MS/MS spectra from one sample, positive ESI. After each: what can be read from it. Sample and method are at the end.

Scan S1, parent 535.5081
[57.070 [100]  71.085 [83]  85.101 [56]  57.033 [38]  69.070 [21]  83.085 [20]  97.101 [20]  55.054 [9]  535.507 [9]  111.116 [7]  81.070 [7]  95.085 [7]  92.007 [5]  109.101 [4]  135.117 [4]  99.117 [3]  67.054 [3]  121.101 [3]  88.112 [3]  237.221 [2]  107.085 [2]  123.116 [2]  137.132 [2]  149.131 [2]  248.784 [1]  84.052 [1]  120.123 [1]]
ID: Level 4: C35H67O3+. It comes off at 1604 s. CE 30.

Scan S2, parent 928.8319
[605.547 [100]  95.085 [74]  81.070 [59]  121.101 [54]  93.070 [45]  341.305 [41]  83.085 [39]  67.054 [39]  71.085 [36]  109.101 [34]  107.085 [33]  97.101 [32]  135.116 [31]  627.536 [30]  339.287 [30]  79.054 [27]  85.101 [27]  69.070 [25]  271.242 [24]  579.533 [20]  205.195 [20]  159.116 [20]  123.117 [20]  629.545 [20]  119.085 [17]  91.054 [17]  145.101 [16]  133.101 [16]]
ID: Ion formula C59H110NO6+; adduct and structure open. Likely class: Glycerolipids. It comes off at 1599 s. CE 30.

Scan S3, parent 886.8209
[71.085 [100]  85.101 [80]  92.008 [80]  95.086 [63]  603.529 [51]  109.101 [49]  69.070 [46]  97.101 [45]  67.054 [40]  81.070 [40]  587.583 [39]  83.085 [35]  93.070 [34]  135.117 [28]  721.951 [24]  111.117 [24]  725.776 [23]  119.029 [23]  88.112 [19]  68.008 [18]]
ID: Ion formula C57H108NO5+; adduct and structure open. Likely class: Glycerolipids. It comes off at 1624 s. CE 30.

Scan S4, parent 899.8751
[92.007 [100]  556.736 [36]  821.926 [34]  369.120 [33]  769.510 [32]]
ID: No confident match or formula. It comes off at 1608 s. CE 30.

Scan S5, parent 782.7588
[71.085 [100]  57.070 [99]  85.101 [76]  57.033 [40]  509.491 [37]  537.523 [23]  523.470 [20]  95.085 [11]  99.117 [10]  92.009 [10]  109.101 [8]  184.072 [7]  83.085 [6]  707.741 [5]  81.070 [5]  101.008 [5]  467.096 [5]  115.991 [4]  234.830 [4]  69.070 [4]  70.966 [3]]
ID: Likely formula C49H96O5 ([M+NH4]+, ion C49H100NO5+). Likely class: Glycerolipids. It comes off at 1614 s. CE 30.

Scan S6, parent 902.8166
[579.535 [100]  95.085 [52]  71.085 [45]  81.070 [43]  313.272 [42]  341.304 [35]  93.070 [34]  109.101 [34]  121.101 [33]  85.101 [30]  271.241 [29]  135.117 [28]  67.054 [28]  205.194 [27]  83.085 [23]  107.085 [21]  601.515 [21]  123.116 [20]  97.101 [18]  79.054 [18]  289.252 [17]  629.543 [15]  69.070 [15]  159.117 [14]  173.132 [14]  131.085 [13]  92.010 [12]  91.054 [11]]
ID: Ion formula probably C57H108NO6+. It comes off at 1604 s. CE 30.

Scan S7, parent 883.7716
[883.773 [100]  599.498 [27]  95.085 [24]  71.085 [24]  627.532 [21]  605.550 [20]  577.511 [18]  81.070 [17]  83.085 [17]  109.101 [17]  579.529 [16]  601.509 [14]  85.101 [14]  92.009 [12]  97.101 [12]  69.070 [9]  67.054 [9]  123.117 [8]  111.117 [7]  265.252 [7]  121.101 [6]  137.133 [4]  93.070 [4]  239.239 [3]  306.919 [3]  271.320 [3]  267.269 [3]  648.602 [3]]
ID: Likely formula C55H104O6 ([M+Na]+, ion C55H104NaO6+). Likely class: Glycerolipids. It comes off at 1620 s. CE 30.

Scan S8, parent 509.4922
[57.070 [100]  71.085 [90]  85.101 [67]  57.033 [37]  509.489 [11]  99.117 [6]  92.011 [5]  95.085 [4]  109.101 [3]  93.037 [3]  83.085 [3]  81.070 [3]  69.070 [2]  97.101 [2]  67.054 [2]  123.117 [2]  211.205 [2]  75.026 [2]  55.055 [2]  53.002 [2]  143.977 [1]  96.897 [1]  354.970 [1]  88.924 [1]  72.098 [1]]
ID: Ion formula probably C33H65O3+. It comes off at 1610 s. CE 30.

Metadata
Organism: Mus musculus
MS platform: Thermo Q Exactive Orbitrap
Preparation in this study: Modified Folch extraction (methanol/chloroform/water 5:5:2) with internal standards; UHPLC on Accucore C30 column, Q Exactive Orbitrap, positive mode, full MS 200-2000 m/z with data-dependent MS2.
Sample metadata: material: differentiated adipocytes (cultured cells); treatment: iso-FA 16:0[D7] tracer; cobalamin: 500 nM; genotype: Bckdha knockout; strain: 3T3-L1; dose: 100 uM; time: 96 h
Project: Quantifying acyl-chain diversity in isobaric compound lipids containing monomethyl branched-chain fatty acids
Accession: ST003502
